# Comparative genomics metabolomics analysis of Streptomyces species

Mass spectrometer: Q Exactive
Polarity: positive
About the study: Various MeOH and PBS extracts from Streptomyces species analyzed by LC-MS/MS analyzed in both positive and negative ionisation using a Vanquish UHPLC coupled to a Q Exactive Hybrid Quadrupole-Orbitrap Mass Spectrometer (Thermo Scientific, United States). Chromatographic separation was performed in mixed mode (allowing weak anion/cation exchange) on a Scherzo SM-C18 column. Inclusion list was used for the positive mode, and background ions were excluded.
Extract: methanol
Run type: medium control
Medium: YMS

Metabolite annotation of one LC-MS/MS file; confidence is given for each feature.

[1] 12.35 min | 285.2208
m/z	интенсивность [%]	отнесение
81.0705	8	C6H9+
91.0547	4	C7H7+
93.0704	4	C7H9+
95.0859	8	C7H11+
105.0702	6	C8H9+
109.1016	4	C8H13+
117.0701	9	C9H9+
119.0855	3	C9H11+
121.1013	3	C9H13+
129.0699	45	C10H9+
131.0856	18	C10H11+
133.1014	4	C10H13+
135.1170	4	C10H15+
141.0699	11	C11H9+
143.0854	9	C11H11+
145.1011	20	C11H13+
155.0855	10	C12H11+
157.1011	12	C12H13+
159.0804	4	C11H11O+
159.1167	4	C12H15+
169.1011	14	C13H13+
171.1168	9	C13H15+
173.0960	8	C12H13O+
173.1324	5	C13H17+
183.1169	16	C14H15+
185.1325	5	C14H17+
187.1480	5	C14H19+
189.1638	3	C14H21+
197.1324	9	C15H17+
201.1275	10	C14H17O+
201.1639	7	C15H21+
211.1482	6	C16H19+
215.1434	4	C15H19O+
241.1947	8	C18H25+
267.2108	26	C20H27+
285.2213	100	C20H29O+ precursor
Result: Ion formula C20H29O+; adduct and structure open. (p = 1.00)

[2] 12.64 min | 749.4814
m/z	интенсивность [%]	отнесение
79.0547	6	C6H7+
81.0704	13	C6H9+
83.0861	8	C6H11+
91.0546	6	C7H7+
93.0703	14	C7H9+
95.0859	14	C7H11+
97.0652	8	C6H9O+
99.0808	8	C6H11O+
105.0701	8	C8H9+
107.0858	68	C8H11+
109.0650	17	C7H9O+
109.1014	16	C8H13+
111.0807	8	C7H11O+
119.0856	10	C9H11+
121.1013	12	C9H13+
123.0806	36	C8H11O+
125.0962	100	C8H13O+
131.0855	7	C10H11+
133.1012	12	C10H13+
135.0804	21	C9H11O+
137.0961	10	C9H13O+
149.0960	75	C10H13O+
151.1116	7	C10H15O+
153.0909	33	C9H13O2+
159.1167	9	C12H15+
161.1323	7	C12H17+
163.1116	9	C11H15O+
165.0910	7	C10H13O2+
171.1014	15	C9H15O3+
177.1272	7	C12H17O+
223.1324	6	C13H19O3+
247.1689	21	C16H23O2+
319.2265	7	C20H31O3+
331.2263	8	C21H31O3+
639.4248	7	C39H59O7+
749.4710	8
Result: Ion formula C42H69O11+; adduct and structure open. (p = 0.96)

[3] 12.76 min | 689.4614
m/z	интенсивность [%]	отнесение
79.0548	9	C6H7+
81.0704	19	C6H9+
93.0703	22	C7H9+
95.0859	25	C7H11+
97.0652	12	C6H9O+
99.0808	26	C6H11O+
105.0701	14	C8H9+
107.0858	95	C8H11+
109.0650	22	C7H9O+
109.1014	47	C8H13+
111.0807	15	C7H11O+
119.0856	18	C9H11+
121.1013	29	C9H13+
123.0805	55	C8H11O+
125.0962	76	C8H13O+
127.1118	12	C8H15O+
131.0855	10	C10H11+
133.1012	20	C10H13+
135.0804	30	C9H11O+
135.1167	12	C10H15+
137.0960	21	C9H13O+
139.1117	14	C9H15O+
149.0960	100	C10H13O+
151.1117	12	C10H15O+
153.0909	49	C9H13O2+
159.1167	14	C12H15+
161.1324	12	C12H17+
163.1117	11	C11H15O+
167.1066	39	C10H15O2+
171.1014	17	C9H15O3+
177.1272	11	C12H17O+
181.1220	9	C11H17O2+
265.1792	12
279.1949	16
389.2682	13	C24H37O4+
449.2893	11	C26H41O6+
Result: Ion formula C40H65O9+; adduct and structure open. (p = 0.94)

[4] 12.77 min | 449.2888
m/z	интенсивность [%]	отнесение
81.0704	9	C6H9+
85.0653	7	C5H9O+
93.0703	10	C7H9+
95.0859	12	C7H11+
97.0652	7	C6H9O+
99.0444	15	C5H7O2+
99.0808	100	C6H11O+
105.0702	8	C8H9+
107.0858	46	C8H11+
109.0650	16	C7H9O+
109.1014	10	C8H13+
111.0807	6	C7H11O+
119.0857	7	C9H11+
121.1013	11	C9H13+
123.0806	34	C8H11O+
125.0962	34	C8H13O+
133.1012	7	C10H13+
135.0804	11	C9H11O+
135.1167	5	C10H15+
137.0961	6	C9H13O+
141.0909	5	C8H13O2+
145.1011	7	C11H13+
147.1168	8	C11H15+
149.0960	18	C10H13O+
153.0909	29	C9H13O2+
159.1168	7	C12H15+
161.1324	6	C12H17+
163.1117	7	C11H15O+
167.1066	10	C10H15O2+
171.1019	11	C9H15O3+
181.1220	7	C11H17O2+
185.1324	9	C14H17+
203.1430	8	C14H19O+
245.1533	6	C16H21O2+
265.1796	9	C16H25O3+
449.2842	5
Result: The ion is best explained as C26H41O6+.

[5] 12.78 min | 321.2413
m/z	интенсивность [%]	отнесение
71.0862	21	C5H11+
79.0549	25	C6H7+
81.0705	63	C6H9+
83.0862	16	C6H11+
87.0447	66	C4H7O2+
91.0547	27	C7H7+
93.0704	47	C7H9+
95.0860	83	C7H11+
97.0652	26	C6H9O+
97.1016	19	C7H13+
99.0809	21	C6H11O+
105.0702	31	C8H9+
107.0859	71	C8H11+
109.0655	15	C7H9O+
109.1015	59	C8H13+
115.0393	39	C5H7O3+
117.0701	15	C9H9+
119.0859	31	C9H11+
121.1015	33	C9H13+
123.0807	33	C8H11O+
123.1169	16	C9H15+
125.0962	25	C8H13O+
131.0856	23	C10H11+
133.1013	24	C10H13+
135.0805	58	C9H11O+
135.1170	16	C10H15+
137.0961	100	C9H13O+
145.1012	20	C11H13+
147.1169	17	C11H15+
149.0961	28	C10H13O+
151.1119	30	C10H15O+
153.0909	49	C9H13O2+
159.1167	14	C12H15+
285.2219	15	C20H29O+
303.2328	34	C20H31O2+
321.2393	41	C20H33O3+ precursor
Result: Ion C20H33O3+, likely [M+H]+ of C20H32O3; structure open. (p = 0.72)

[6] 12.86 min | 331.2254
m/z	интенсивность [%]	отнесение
79.0549	3
81.0705	6	C6H9+
91.0546	4
93.0704	7	C7H9+
95.0860	11	C7H11+
97.0653	2
105.0703	7	C8H9+
107.0859	27	C8H11+
109.0651	3
109.1015	12	C8H13+
111.0807	6	C7H11O+
119.0857	16	C9H11+
121.1013	8	C9H13+
123.0806	11	C8H11O+
125.0962	38	C8H13O+
131.0856	5	C10H11+
133.1012	13	C10H13+
135.0806	4
135.1169	30	C10H15+
137.0961	3
145.1012	2
147.1169	3
149.0961	100	C10H13O+
149.1312	2
153.0910	2
159.1167	5	C12H15+
161.0963	3
161.1324	18	C12H17+
163.1116	5	C11H15O+
175.1479	2
177.1273	7	C12H17O+
179.1430	8	C12H19O+
207.1379	10	C13H19O2+
247.1691	20	C16H23O2+
313.2159	6	C21H29O2+
331.2266	29	C21H31O3+ precursor
Result: Best ion formula, uncertain: C21H31O3+. (p = 0.78)

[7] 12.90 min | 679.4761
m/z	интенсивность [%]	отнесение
79.0548	6	C6H7+
81.0704	12	C6H9+
83.0860	6	C6H11+
93.0703	22	C7H9+
95.0859	22	C7H11+
97.0652	25	C6H9O+
97.1015	11	C7H13+
105.0701	7	C8H9+
107.0858	56	C8H11+
109.0650	7	C7H9O+
109.1014	28	C8H13+
111.0807	10	C7H11O+
113.0963	47	C7H13O+
119.0856	10	C9H11+
121.1012	13	C9H13+
123.0805	24	C8H11O+
123.1169	6	C9H15+
125.0962	28	C8H13O+
133.1012	14	C10H13+
135.0805	15	C9H11O+
135.1168	67	C10H15+
137.0961	8	C9H13O+
141.0910	8	C8H13O2+
147.1167	5	C11H15+
153.0910	32	C9H13O2+
153.1273	100	C10H17O+
159.1168	9	C12H15+
161.1323	6	C12H17+
171.1013	10	C9H15O3+
173.1326	6	C13H17+
177.1273	6	C12H17O+
191.1428	6	C13H19O+
251.2002	16	C16H27O2+
447.3458	5
465.3569	12	C28H49O5+
661.4674	16	C39H65O8+
Result: Ion formula C39H67O9+; adduct and structure open. (p = 0.96)

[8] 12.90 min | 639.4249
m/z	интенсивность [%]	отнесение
79.0547	5	C6H7+
81.0704	8	C6H9+
91.0546	6	C7H7+
93.0703	10	C7H9+
95.0859	9	C7H11+
97.0652	7	C6H9O+
105.0702	8	C8H9+
107.0858	51	C8H11+
109.0650	9	C7H9O+
109.1014	14	C8H13+
111.0807	5	C7H11O+
119.0856	9	C9H11+
121.1013	10	C9H13+
123.0806	27	C8H11O+
125.0962	38	C8H13O+
131.0855	7	C10H11+
133.1012	8	C10H13+
135.0804	19	C9H11O+
137.0961	6	C9H13O+
145.1010	5	C11H13+
147.1167	5	C11H15+
149.0960	100	C10H13O+
151.1117	4	C10H15O+
153.0909	24	C9H13O2+
159.1167	8	C12H15+
161.1323	5	C12H17+
163.1115	5	C11H15O+
165.0908	4
171.1015	8	C9H15O3+
173.1324	5	C13H17+
177.1272	4	C12H17O+
229.1584	5	C16H21O+
247.1689	8	C16H23O2+
451.3211	4	C30H43O3+
621.4157	7	C39H57O6+
639.4250	21	C39H59O7+ precursor
Result: Best ion formula, uncertain: C39H59O7+. Another ion of the same compound would help confirm this. (p = 0.73)

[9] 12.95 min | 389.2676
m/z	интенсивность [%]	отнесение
79.0547	7	C6H7+
81.0704	13	C6H9+
83.0497	7	C5H7O+
93.0703	14	C7H9+
95.0859	29	C7H11+
97.0652	8	C6H9O+
99.0808	12	C6H11O+
105.0702	12	C8H9+
107.0858	58	C8H11+
109.0651	22	C7H9O+
109.1015	63	C8H13+
111.0807	15	C7H11O+
113.0963	17	C7H13O+
119.0857	18	C9H11+
121.1013	18	C9H13+
123.0806	31	C8H11O+
125.0962	36	C8H13O+
127.1117	16	C8H15O+
131.0856	7	C10H11+
133.1012	18	C10H13+
135.0804	25	C9H11O+
135.1168	10	C10H15+
137.0960	19	C9H13O+
145.1012	9	C11H13+
147.1167	12	C11H15+
149.0961	100	C10H13O+
151.1117	15	C10H15O+
159.1167	10	C12H15+
161.1324	11	C12H17+
163.1116	9	C11H15O+
165.0909	8	C10H13O2+
165.1273	9	C11H17O+
177.1273	8	C12H17O+
247.1692	9	C16H23O2+
371.2578	23	C24H35O3+
389.2683	61	C24H37O4+ precursor
Result: Best ion formula, uncertain: C24H37O4+. (p = 0.81)

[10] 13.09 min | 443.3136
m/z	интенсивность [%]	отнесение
79.0548	3
81.0704	4	C6H9+
83.0497	9	C5H7O+
91.0547	3
93.0703	7	C7H9+
95.0860	8	C7H11+
105.0702	5	C8H9+
107.0859	26	C8H11+
109.0651	5	C7H9O+
109.1015	16	C8H13+
111.0808	5	C7H11O+
119.0857	6	C9H11+
121.1014	10	C9H13+
123.0806	17	C8H11O+
125.0962	36	C8H13O+
131.0856	6	C10H11+
133.1012	6	C10H13+
135.0805	4	C9H11O+
135.1167	6	C10H15+
137.0961	4
149.0961	100	C10H13O+
151.1117	3
153.0909	4
153.1273	7	C10H17O+
159.1167	4
161.1325	3
163.1115	6	C11H15O+
175.1117	3
177.1273	5	C12H17O+
181.1223	3
189.1273	5	C13H17O+
191.1429	4
247.1690	14	C16H23O2+
331.2264	5	C21H31O3+
425.3044	9	C28H41O3+
443.3155	33	C28H43O4+ precursor
Result: Ion formula C28H43O4+; adduct and structure open. (p = 0.92)

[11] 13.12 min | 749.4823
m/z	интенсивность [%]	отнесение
79.0548	7	C6H7+
81.0704	12	C6H9+
83.0860	8	C6H11+
93.0703	14	C7H9+
95.0860	15	C7H11+
97.0652	7	C6H9O+
99.0808	8	C6H11O+
105.0701	8	C8H9+
107.0859	65	C8H11+
109.0651	19	C7H9O+
109.1015	18	C8H13+
111.0807	9	C7H11O+
119.0858	10	C9H11+
121.1014	13	C9H13+
123.0806	35	C8H11O+
125.0962	100	C8H13O+
131.0856	6	C10H11+
133.1011	12	C10H13+
135.0804	21	C9H11O+
135.1167	6	C10H15+
137.0961	11	C9H13O+
149.0961	78	C10H13O+
151.1117	7	C10H15O+
153.0909	34	C9H13O2+
159.1167	9	C12H15+
161.1324	7	C12H17+
163.1117	10	C11H15O+
165.0909	7	C10H13O2+
171.1015	16	C9H15O3+
177.1273	7	C12H17O+
207.1379	8	C13H19O2+
223.1322	6
247.1691	19	C16H23O2+
263.1635	6
331.2265	8	C21H31O3+
639.4254	9	C39H59O7+
Result: Ion formula C42H69O11+; adduct and structure open. (p = 0.96)

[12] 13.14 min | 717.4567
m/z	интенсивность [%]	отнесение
79.0547	6	C6H7+
81.0704	12	C6H9+
83.0860	6	C6H11+
93.0703	10	C7H9+
95.0859	14	C7H11+
97.0651	6	C6H9O+
105.0702	8	C8H9+
107.0858	66	C8H11+
109.0651	19	C7H9O+
109.1015	15	C8H13+
111.0807	7	C7H11O+
119.0857	9	C9H11+
121.1013	12	C9H13+
123.0806	32	C8H11O+
125.0962	100	C8H13O+
131.0856	6	C10H11+
133.1011	11	C10H13+
135.0804	20	C9H11O+
135.1167	6	C10H15+
137.0961	10	C9H13O+
149.0960	79	C10H13O+
151.1117	6	C10H15O+
153.0909	29	C9H13O2+
159.1167	8	C12H15+
163.1116	9	C11H15O+
165.0909	8	C10H13O2+
171.1014	13	C9H15O3+
177.1273	7	C12H17O+
207.1376	7	C13H19O2+
223.1321	6
247.1690	22	C16H23O2+
263.1635	6
319.2267	7	C20H31O3+
331.2264	8	C21H31O3+
497.3253	7	C31H45O5+
639.4250	10	C39H59O7+
Result: Ion formula C41H65O10+; adduct and structure open. (p = 0.93)

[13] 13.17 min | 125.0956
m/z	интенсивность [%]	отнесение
79.0548	9	C6H7+
81.0705	9	C6H9+
83.0497	14	C5H7O+
83.0861	4	C6H11+
91.0547	6	C7H7+
95.0861	1
97.0289	1
97.0653	6	C6H9O+
97.1015	2	C7H13+
105.0703	4
107.0496	1
107.0859	35	C8H11+
109.0651	3	C7H9O+
110.0732	1
119.0604	1
125.0963	100	C8H13O+ precursor
Result: Ion formula C8H13O+; adduct and structure open. Class: Organooxygen compounds. (p = 1.00) Possibly an in-source product of 11.

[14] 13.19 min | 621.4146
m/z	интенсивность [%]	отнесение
79.0548	12	C6H7+
81.0705	18	C6H9+
91.0547	10	C7H7+
93.0703	19	C7H9+
95.0860	12	C7H11+
97.0652	9	C6H9O+
105.0702	14	C8H9+
107.0859	100	C8H11+
109.0651	15	C7H9O+
109.1014	20	C8H13+
111.0807	10	C7H11O+
119.0857	13	C9H11+
121.1013	15	C9H13+
123.0806	44	C8H11O+
125.0962	39	C8H13O+
131.0855	8	C10H11+
133.1013	12	C10H13+
135.0805	34	C9H11O+
137.0959	8	C9H13O+
145.1012	9	C11H13+
147.1171	9	C11H15+
149.0961	53	C10H13O+
153.0910	58	C9H13O2+
157.1009	7	C12H13+
159.1167	17	C12H15+
171.1018	12	C9H15O3+
171.1171	9	C13H15+
201.1272	16	C14H17O+
215.1430	14	C15H19O+
229.1587	27	C16H21O+
271.1693	17	C18H23O2+
435.2888	10	C29H39O3+
451.3204	26	C30H43O3+
547.3767	11
603.4056	18	C39H55O5+
621.4150	83	C39H57O6+ precursor
Result: Best formula C39H56O6 as [M+H]+; not identified further.

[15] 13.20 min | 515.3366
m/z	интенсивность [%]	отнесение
79.0548	10	C6H7+
81.0705	22	C6H9+
93.0703	26	C7H9+
95.0496	12	C6H7O+
95.0860	34	C7H11+
97.0653	12	C6H9O+
105.0702	20	C8H9+
107.0859	88	C8H11+
109.0651	100	C7H9O+
109.1015	20	C8H13+
111.0808	14	C7H11O+
119.0857	41	C9H11+
121.1013	18	C9H13+
123.0806	88	C8H11O+
123.1169	12	C9H15+
125.0962	39	C8H13O+
133.1013	18	C10H13+
135.0805	53	C9H11O+
137.0960	25	C9H13O+
145.1012	12	C11H13+
147.0804	36	C10H11O+
147.1168	14	C11H15+
149.0961	14	C10H13O+
153.0910	78	C9H13O2+
159.1167	13	C12H15+
161.1326	12	C12H17+
163.1119	9	C11H15O+
165.0910	66	C10H13O2+
171.1015	23	C9H15O3+
173.1325	11	C13H17+
175.1117	12	C12H15O+
177.1275	11	C12H17O+
223.1321	10
479.3166	11	C31H43O4+
497.3256	14	C31H45O5+
515.3358	13	C31H47O6+ precursor
Result: Best ion formula, uncertain: C31H47O6+. (p = 0.79)

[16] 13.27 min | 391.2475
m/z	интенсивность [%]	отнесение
79.0548	4
81.0705	5	C6H9+
83.0498	3
83.0861	7	C6H11+
91.0546	3
93.0703	3
95.0860	5	C7H11+
97.0652	2
97.1018	2
101.0601	2
105.0703	4	C8H9+
107.0859	43	C8H11+
109.0650	3
109.1015	5	C8H13+
111.0807	3
119.0857	6	C9H11+
121.1013	5	C9H13+
123.0806	11	C8H11O+
125.0962	100	C8H13O+
131.0856	4
133.1012	4	C10H13+
135.0806	3
135.1168	8	C10H15+
137.0961	2
149.0961	68	C10H13O+
153.0909	2
159.1167	3
161.1325	6	C12H17+
163.1117	5	C11H15O+
177.1276	2
179.1429	3
189.1277	2
207.1380	6	C13H19O2+
247.1691	17	C16H23O2+
313.2154	2
331.2264	6	C21H31O3+
Result: Best ion formula, uncertain: C23H35O5+. (p = 0.79)

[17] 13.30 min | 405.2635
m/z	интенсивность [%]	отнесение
79.0549	13	C6H7+
81.0705	34	C6H9+
93.0704	28	C7H9+
95.0860	27	C7H11+
97.0652	19	C6H9O+
99.0810	15	C6H11O+
105.0703	22	C8H9+
107.0859	100	C8H11+
109.0650	14	C7H9O+
109.1016	48	C8H13+
111.0809	16	C7H11O+
119.0859	23	C9H11+
121.1014	88	C9H13+
123.0806	60	C8H11O+
123.1171	21	C9H15+
125.0963	47	C8H13O+
127.1120	19	C8H15O+
131.0856	13	C10H11+
133.1013	38	C10H13+
135.0804	22	C9H11O+
137.0961	17	C9H13O+
145.1013	15	C11H13+
147.1169	20	C11H15+
149.0957	19	C10H13O+
149.1324	15	C11H17+
151.1120	13	C10H15O+
153.0910	87	C9H13O2+
159.1167	28	C12H15+
161.1325	16	C12H17+
171.1017	30	C9H15O3+
173.1325	16	C13H17+
177.1277	14	C12H17O+
195.1379	17	C12H19O2+
235.1689	21	C15H23O2+
361.2734	49	C23H37O3+
405.2634	39	C24H37O5+ precursor
Result: Ion formula C24H37O5+; adduct and structure open. (p = 0.98)

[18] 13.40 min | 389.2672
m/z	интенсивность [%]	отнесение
81.0705	13	C6H9+
83.0497	6	C5H7O+
85.0654	8	C5H9O+
93.0704	14	C7H9+
95.0860	28	C7H11+
97.0652	8	C6H9O+
99.0809	13	C6H11O+
105.0703	11	C8H9+
107.0860	58	C8H11+
109.0652	20	C7H9O+
109.1016	64	C8H13+
111.0808	14	C7H11O+
113.0964	17	C7H13O+
119.0858	18	C9H11+
121.1014	17	C9H13+
123.0806	29	C8H11O+
123.1171	8	C9H15+
125.0963	34	C8H13O+
127.1118	14	C8H15O+
133.1014	17	C10H13+
135.0805	24	C9H11O+
135.1168	10	C10H15+
137.0961	20	C9H13O+
145.1012	8	C11H13+
147.1170	11	C11H15+
149.0962	100	C10H13O+
151.1118	18	C10H15O+
159.1169	10	C12H15+
161.1325	10	C12H17+
163.1117	10	C11H15O+
165.0913	7	C10H13O2+
165.1275	9	C11H17O+
177.1275	7	C12H17O+
247.1692	11	C16H23O2+
371.2579	25	C24H35O3+
389.2687	67	C24H37O4+ precursor
Result: Best ion formula, uncertain: C24H37O4+. (p = 0.81)
